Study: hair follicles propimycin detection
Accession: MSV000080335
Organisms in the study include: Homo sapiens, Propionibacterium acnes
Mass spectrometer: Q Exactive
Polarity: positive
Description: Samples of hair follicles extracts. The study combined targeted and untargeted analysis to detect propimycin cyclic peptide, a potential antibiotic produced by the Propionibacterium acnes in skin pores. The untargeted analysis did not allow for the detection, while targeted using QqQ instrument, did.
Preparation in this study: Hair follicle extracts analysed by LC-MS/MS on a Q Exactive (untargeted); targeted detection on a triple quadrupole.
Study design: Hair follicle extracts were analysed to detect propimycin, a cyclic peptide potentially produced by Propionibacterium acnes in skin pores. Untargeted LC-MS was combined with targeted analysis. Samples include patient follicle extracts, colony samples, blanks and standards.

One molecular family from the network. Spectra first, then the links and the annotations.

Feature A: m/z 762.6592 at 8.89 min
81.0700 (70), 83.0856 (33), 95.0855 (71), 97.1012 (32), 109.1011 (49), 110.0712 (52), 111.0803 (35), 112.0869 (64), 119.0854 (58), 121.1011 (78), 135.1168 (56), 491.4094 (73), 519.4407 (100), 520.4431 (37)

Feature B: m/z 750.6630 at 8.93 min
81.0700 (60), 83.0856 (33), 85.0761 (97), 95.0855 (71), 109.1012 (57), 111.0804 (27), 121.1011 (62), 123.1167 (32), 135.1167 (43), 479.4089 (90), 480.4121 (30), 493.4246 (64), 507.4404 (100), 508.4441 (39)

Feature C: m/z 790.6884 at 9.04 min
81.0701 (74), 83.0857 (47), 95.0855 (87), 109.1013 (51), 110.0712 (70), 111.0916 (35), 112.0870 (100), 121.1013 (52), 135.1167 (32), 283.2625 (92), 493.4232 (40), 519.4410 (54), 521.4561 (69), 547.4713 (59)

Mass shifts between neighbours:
A - B: 11.9962 (+C)
C - A: 28.0292 (+C2H4)

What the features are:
B: Lipid: TG 43:2 (C46H84O6, [M+NH4]+).
A: triacylglycerol; TG 44:3; C47H84O6; [M+NH4]+. Sum composition; the individual chains are not resolved.
C: Fragments: 283.2625 C18H35O2+, 95.0855 C7H11+, 81.0701 C6H9+. [M+NH4]+ of TG 46:3, C49H88O6 (rule-based lipid annotation).
